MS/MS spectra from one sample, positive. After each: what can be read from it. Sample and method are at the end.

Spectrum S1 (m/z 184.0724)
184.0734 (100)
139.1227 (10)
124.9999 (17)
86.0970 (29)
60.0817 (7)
Composition C5H15NO4P+; not identified further. Possibly formed in the source. Observed at 11.4 min.
Annotated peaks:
- 124.9999 = C2H6O4P+ (loss of C3H9N)
- 86.0970 = C5H12N+ (loss of H3PO4)
- 60.0817 = C3H10N+

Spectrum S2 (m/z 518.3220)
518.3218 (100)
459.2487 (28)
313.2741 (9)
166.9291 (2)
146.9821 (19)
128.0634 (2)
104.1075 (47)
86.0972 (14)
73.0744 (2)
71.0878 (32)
Lipid LPC 16:0 (C24H50NO7P, [M+Na]+), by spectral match. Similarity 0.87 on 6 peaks. Observed at 11.4 min.
Annotated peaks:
- 518.3218 = C24H50NNaO7P+ precursor
- 459.2487 = C21H41NaO7P+ (loss of C3H9N)
- 313.2741 = C19H37O3+
- 146.9821 = C2H5NaO4P+
- 104.1075 = C5H14NO+
- 86.0972 = C5H12N+

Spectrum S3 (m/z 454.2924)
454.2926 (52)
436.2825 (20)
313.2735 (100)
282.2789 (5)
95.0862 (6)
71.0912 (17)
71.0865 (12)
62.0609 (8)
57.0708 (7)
Fragments are those of a lysophosphatidylethanolamine. Mass fits LPE 16:0, C21H44NO7P, as [M+H]+. Observed at 11.4 min.
Annotated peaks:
- 454.2926 = C21H45NO7P+ precursor
- 436.2825 = C21H43NO6P+ (loss of H2O)
- 95.0862 = C7H11+
- 71.0865 = C5H11+
- 62.0609 = C2H8NO+
- 57.0708 = C4H9+

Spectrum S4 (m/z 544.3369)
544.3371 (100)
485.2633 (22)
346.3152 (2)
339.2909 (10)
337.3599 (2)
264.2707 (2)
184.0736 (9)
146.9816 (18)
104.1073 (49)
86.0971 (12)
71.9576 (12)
Lipid LPC 18:1 (C26H52NO7P, [M+Na]+), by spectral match. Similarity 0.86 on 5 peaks. Observed at 11.5 min.
Annotated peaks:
- 544.3371 = C26H52NNaO7P+ precursor
- 339.2909 = C21H39O3+
- 146.9816 = C2H5NaO4P+
- 104.1073 = C5H14NO+
- 86.0971 = C5H12N+

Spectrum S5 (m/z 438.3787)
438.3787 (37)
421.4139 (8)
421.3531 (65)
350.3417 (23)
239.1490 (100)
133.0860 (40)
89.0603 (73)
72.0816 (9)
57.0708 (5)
C23H52NO6+; most likely C23H48O6 as [M+NH4]+. No structure assigned. Observed at 11.6 min.
Structure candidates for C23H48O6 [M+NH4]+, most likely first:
- 0.30 2-[2-[2-[2-(2-tridecoxyethoxy)ethoxy]ethoxy]ethoxy]ethanol, CCCCCCCCCCCCCOCCOCCOCCOCCOCCO
- 0.70 none of these
Annotated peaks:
- 438.3787 = C23H52NO6+ precursor
- 421.3531 = C23H49O6+ (loss of NH3)
- 239.1490 = C10H23O6+
- 57.0708 = C4H9+

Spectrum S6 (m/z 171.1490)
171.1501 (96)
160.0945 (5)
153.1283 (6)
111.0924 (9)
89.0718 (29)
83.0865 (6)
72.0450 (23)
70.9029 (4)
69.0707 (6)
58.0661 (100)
Composition C9H19N2O+; not identified further. Observed at 11.6 min.
Annotated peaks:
- 171.1501 = C9H19N2O+ precursor
- 111.0924 = C6H11N2+ (loss of C3H8O)
- 89.0718 = C3H9N2O+ (loss of C6H10)
- 83.0865 = C6H11+ (loss of C3H8N2O)
- 72.0450 = C3H6NO+ (loss of C6H13N)
- 69.0707 = C5H9+
- 58.0661 = C3H8N+

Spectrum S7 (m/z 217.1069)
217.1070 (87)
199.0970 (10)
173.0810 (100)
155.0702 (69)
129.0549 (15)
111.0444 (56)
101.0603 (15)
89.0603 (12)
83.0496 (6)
Composition C10H17O5+; not identified further. Observed at 11.6 min.
Annotated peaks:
- 217.1070 = C10H17O5+ precursor
- 199.0970 = C10H15O4+ (loss of H2O)
- 173.0810 = C8H13O4+ (loss of C2H4O)
- 155.0702 = C8H11O3+ (loss of C2H6O2)
- 129.0549 = C6H9O3+ (loss of C4H8O2)
- 111.0444 = C6H7O2+
- 101.0603 = C5H9O2+
- 89.0603 = C4H9O2+
- 83.0496 = C5H7O+

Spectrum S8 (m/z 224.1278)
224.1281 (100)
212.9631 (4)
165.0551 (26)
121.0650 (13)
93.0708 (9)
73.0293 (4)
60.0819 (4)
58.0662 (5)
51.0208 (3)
Composition C12H18NO3+; not identified further. Observed at 11.6 min.
Annotated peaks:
- 224.1281 = C12H18NO3+ precursor
- 165.0551 = C9H9O3+ (loss of C3H9N)
- 121.0650 = C8H9O+
- 93.0708 = C7H9+
- 73.0293 = C3H5O2+
- 60.0819 = C3H10N+
- 58.0662 = C3H8N+

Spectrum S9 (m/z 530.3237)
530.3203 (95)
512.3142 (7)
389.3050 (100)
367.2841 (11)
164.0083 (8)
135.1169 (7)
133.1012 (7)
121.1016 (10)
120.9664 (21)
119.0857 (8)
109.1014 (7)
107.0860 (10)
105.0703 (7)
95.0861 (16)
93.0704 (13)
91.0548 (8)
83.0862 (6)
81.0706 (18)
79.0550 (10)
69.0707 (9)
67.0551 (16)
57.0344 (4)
Lipid: LPE 22:4 (C27H48NO7P, [M+H]+). Observed at 11.6 min.
Annotated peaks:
- 530.3203 = C27H49NO7P+ precursor
- 512.3142 = C27H47NO6P+ (loss of H2O)
- 389.3050 = C25H41O3+
- 135.1169 = C10H15+
- 133.1012 = C10H13+
- 121.1016 = C9H13+
- 119.0857 = C9H11+
- 109.1014 = C8H13+
- 107.0860 = C8H11+
- 105.0703 = C8H9+
- 95.0861 = C7H11+
- 93.0704 = C7H9+
- 91.0548 = C7H7+
- 83.0862 = C6H11+
- 81.0706 = C6H9+
- 79.0550 = C6H7+
- 69.0707 = C5H9+
- 67.0551 = C5H7+
- 57.0344 = C3H5O+

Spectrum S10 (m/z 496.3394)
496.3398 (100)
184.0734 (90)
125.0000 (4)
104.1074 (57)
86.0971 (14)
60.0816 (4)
Fragments are those of a lysophosphatidylcholine. Mass fits LPC 16:0, C24H50NO7P, as [M+H]+. The spectrum gives chain length, not branching or attachment site. Observed at 11.6 min.
Annotated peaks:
- 496.3398 = C24H51NO7P+ precursor
- 125.0000 = C2H6O4P+
- 104.1074 = C5H14NO+
- 86.0971 = C5H12N+
- 60.0816 = C3H10N+

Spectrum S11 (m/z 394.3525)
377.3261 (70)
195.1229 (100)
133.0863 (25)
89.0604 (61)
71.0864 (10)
C21H48NO5+; most likely C21H44O5 as [M+NH4]+. No structure assigned. Observed at 11.6 min.
Structure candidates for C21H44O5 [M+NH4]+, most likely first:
- 0.30 2-[2-[2-(2-tridecoxyethoxy)ethoxy]ethoxy]ethanol, CCCCCCCCCCCCCOCCOCCOCCOCCO
- 0.05 2-[2-[2-[2-(11-methyldodecoxy)ethoxy]ethoxy]ethoxy]ethanol, CC(C)CCCCCCCCCCOCCOCCOCCOCCO
- 0.65 none of these
Annotated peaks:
- 377.3261 = C21H45O5+ (loss of NH3)
- 195.1229 = C8H19O5+
- 71.0864 = C5H11+

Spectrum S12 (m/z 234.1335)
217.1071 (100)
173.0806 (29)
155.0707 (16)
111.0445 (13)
Composition C10H20NO5+; not identified further. Observed at 11.6 min.
Annotated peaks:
- 217.1071 = C10H17O5+ (loss of NH3)
- 173.0806 = C8H13O4+ (loss of C2H7NO)
- 155.0707 = C8H11O3+ (loss of C2H9NO2)
- 111.0445 = C6H7O2+

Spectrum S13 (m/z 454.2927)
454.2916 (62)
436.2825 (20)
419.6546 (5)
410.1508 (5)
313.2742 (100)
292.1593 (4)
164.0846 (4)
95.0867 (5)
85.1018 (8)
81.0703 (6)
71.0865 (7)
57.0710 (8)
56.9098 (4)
[M+H]+ of LPE 16:0, C21H44NO7P (rule-based lipid annotation). Branching and the place of the chain on the backbone are not determined. Observed at 11.6 min.
Annotated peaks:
- 454.2916 = C21H45NO7P+ precursor
- 436.2825 = C21H43NO6P+ (loss of H2O)
- 313.2742 = C19H37O3+
- 95.0867 = C7H11+
- 85.1018 = C6H13+
- 81.0703 = C6H9+
- 71.0865 = C5H11+
- 57.0710 = C4H9+

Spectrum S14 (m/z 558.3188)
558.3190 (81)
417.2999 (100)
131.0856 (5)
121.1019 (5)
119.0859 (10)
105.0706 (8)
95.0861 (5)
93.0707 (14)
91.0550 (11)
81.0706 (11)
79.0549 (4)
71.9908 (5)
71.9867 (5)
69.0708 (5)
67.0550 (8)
Composition C28H49NO8P+; not identified further. Observed at 11.7 min.
Annotated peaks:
- 558.3190 = C28H49NO8P+ precursor
- 417.2999 = C26H41O4+
- 131.0856 = C10H11+
- 121.1019 = C9H13+
- 119.0859 = C9H11+
- 105.0706 = C8H9+
- 95.0861 = C7H11+
- 93.0707 = C7H9+
- 91.0550 = C7H7+
- 81.0706 = C6H9+
- 79.0549 = C6H7+
- 69.0708 = C5H9+
- 67.0550 = C5H7+

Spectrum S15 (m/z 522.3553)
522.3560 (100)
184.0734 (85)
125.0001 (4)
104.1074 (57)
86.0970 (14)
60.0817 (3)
LPC 18:1, C26H52NO7P, [M+H]+; lysophosphatidylcholine by its class-specific fragments. Observed at 11.7 min.
Annotated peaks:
- 522.3560 = C26H53NO7P+ precursor
- 125.0001 = C2H6O4P+
- 104.1074 = C5H14NO+
- 86.0970 = C5H12N+
- 60.0817 = C3H10N+

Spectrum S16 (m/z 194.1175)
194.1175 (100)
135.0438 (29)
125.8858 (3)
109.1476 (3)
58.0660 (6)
C11H16NO2+; most likely C11H15NO2 as [M+H]+. No structure assigned. Observed at 11.7 min.
Structure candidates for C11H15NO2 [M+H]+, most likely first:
- 0.12 1,3-Benzodioxolylbutanamine, CCC(N)Cc1ccc2c(c1)OCO2
- 0.07 CNC(C)Cc1cccc(C(=O)O)c1 (in silico)
- 0.03 3-[[ethyl(methyl)amino]methyl]benzoic acid, CCN(C)Cc1cccc(C(=O)O)c1
- 0.78 none of these
Annotated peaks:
- 194.1175 = C11H16NO2+ precursor
- 135.0438 = C8H7O2+ (loss of C3H9N)
- 58.0660 = C3H8N+

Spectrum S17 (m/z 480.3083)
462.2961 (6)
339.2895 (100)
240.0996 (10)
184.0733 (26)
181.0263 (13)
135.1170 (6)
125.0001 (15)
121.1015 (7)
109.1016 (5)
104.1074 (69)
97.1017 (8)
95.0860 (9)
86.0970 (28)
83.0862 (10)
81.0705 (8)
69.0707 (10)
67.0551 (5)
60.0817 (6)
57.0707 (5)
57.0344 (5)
Composition C23H47NO7P+; not identified further. Observed at 11.8 min.
Annotated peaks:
- 339.2895 = C21H39O3+
- 240.0996 = C8H19NO5P+
- 181.0263 = C5H10O5P+
- 135.1170 = C10H15+
- 125.0001 = C2H6O4P+
- 121.1015 = C9H13+
- 109.1016 = C8H13+
- 104.1074 = C5H14NO+
- 97.1017 = C7H13+
- 95.0860 = C7H11+
- 86.0970 = C5H12N+
- 83.0862 = C6H11+
- 81.0705 = C6H9+
- 69.0707 = C5H9+
- 67.0551 = C5H7+
- 60.0817 = C3H10N+
- 57.0707 = C4H9+
- 57.0344 = C3H5O+

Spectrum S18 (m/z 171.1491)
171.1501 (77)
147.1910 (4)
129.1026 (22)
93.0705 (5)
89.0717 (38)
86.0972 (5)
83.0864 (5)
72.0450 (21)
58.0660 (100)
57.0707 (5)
Composition C9H19N2O+; not identified further. Observed at 11.8 min.
Annotated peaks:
- 171.1501 = C9H19N2O+ precursor
- 129.1026 = C6H13N2O+ (loss of C3H6)
- 93.0705 = C7H9+ (loss of C2H10N2O)
- 89.0717 = C3H9N2O+ (loss of C6H10)
- 86.0972 = C5H12N+ (loss of C4H7NO)
- 83.0864 = C6H11+ (loss of C3H8N2O)
- 72.0450 = C3H6NO+ (loss of C6H13N)
- 58.0660 = C3H8N+
- 57.0707 = C4H9+

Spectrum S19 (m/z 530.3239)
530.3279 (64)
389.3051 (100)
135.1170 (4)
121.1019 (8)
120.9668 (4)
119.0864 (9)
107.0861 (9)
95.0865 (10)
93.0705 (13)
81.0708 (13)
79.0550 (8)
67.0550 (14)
lysophosphatidylethanolamine; LPE 22:4; C27H48NO7P; [M+H]+. Observed at 11.8 min.
Annotated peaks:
- 530.3279 = C27H49NO7P+ precursor
- 389.3051 = C25H41O3+
- 135.1170 = C10H15+
- 121.1019 = C9H13+
- 119.0864 = C9H11+
- 107.0861 = C8H11+
- 95.0865 = C7H11+
- 93.0705 = C7H9+
- 81.0708 = C6H9+
- 79.0550 = C6H7+
- 67.0550 = C5H7+

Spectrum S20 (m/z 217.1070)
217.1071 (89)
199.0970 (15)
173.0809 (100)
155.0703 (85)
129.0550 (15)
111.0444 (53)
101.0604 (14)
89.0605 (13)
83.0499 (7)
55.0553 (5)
Composition C10H17O5+; not identified further. Observed at 11.8 min.
Annotated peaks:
- 217.1071 = C10H17O5+ precursor
- 199.0970 = C10H15O4+ (loss of H2O)
- 173.0809 = C8H13O4+ (loss of C2H4O)
- 155.0703 = C8H11O3+ (loss of C2H6O2)
- 129.0550 = C6H9O3+ (loss of C4H8O2)
- 111.0444 = C6H7O2+
- 101.0604 = C5H9O2+
- 89.0605 = C4H9O2+
- 83.0499 = C5H7O+
- 55.0553 = C4H7+

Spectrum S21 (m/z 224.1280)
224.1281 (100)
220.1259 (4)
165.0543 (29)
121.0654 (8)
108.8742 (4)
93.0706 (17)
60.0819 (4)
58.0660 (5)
Composition C12H18NO3+; not identified further. Observed at 11.8 min.
Annotated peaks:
- 224.1281 = C12H18NO3+ precursor
- 165.0543 = C9H9O3+ (loss of C3H9N)
- 121.0654 = C8H9O+
- 93.0706 = C7H9+
- 60.0819 = C3H10N+
- 58.0660 = C3H8N+

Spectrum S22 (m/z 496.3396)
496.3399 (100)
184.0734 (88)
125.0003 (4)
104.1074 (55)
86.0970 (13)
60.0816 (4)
lysophosphatidylcholine; LPC 16:0; C24H50NO7P; [M+H]+. Observed at 11.8 min.
Annotated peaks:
- 496.3399 = C24H51NO7P+ precursor
- 125.0003 = C2H6O4P+
- 104.1074 = C5H14NO+
- 86.0970 = C5H12N+
- 60.0816 = C3H10N+

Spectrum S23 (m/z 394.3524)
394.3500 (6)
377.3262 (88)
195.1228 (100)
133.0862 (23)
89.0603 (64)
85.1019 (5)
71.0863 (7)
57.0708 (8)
C21H48NO5+; most likely C21H44O5 as [M+NH4]+. No structure assigned. Observed at 11.8 min.
Structure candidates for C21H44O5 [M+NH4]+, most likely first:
- 0.30 2-[2-[2-(2-tridecoxyethoxy)ethoxy]ethoxy]ethanol, CCCCCCCCCCCCCOCCOCCOCCOCCO
- 0.05 2-[2-[2-[2-(11-methyldodecoxy)ethoxy]ethoxy]ethoxy]ethanol, CC(C)CCCCCCCCCCOCCOCCOCCOCCO
- 0.65 none of these
Annotated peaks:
- 394.3500 = C21H48NO5+ precursor
- 377.3262 = C21H45O5+ (loss of NH3)
- 195.1228 = C8H19O5+
- 85.1019 = C6H13+
- 71.0863 = C5H11+
- 57.0708 = C4H9+

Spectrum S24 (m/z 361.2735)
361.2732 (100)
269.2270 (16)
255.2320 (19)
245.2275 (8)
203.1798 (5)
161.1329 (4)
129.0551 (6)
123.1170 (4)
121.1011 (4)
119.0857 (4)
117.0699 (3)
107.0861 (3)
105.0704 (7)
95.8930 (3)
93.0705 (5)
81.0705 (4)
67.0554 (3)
Composition C23H37O3+; not identified further. Observed at 11.8 min.
Annotated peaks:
- 361.2732 = C23H37O3+ precursor
- 269.2270 = C20H29+ (loss of C3H8O3)
- 255.2320 = C16H31O2+
- 245.2275 = C18H29+
- 203.1798 = C15H23+
- 161.1329 = C12H17+
- 129.0551 = C6H9O3+
- 123.1170 = C9H15+
- 121.1011 = C9H13+
- 119.0857 = C9H11+
- 117.0699 = C9H9+
- 107.0861 = C8H11+
- 105.0704 = C8H9+
- 93.0705 = C7H9+
- 81.0705 = C6H9+
- 67.0554 = C5H7+

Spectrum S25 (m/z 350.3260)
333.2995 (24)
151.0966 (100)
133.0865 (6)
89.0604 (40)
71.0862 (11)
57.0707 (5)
C19H44NO4+; most likely C19H40O4 as [M+NH4]+. No structure assigned. Observed at 11.9 min.
Structure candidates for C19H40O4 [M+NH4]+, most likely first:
- 0.50 2-[2-(2-tridecoxyethoxy)ethoxy]ethanol, CCCCCCCCCCCCCOCCOCCOCCO
- 0.50 none of these
Annotated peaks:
- 151.0966 = C6H15O4+
- 71.0862 = C5H11+
- 57.0707 = C4H9+

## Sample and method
Sample origin: Mus musculus
Instrument: Q Exactive
Method: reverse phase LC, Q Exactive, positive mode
Extract: chloroform lipid extract, 3x diluted
Material: whole brain
Genotype: wild type
Data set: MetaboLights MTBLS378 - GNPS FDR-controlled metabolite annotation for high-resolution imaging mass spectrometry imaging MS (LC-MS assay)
Keywords: GNPS Metabolomics MetaboLights
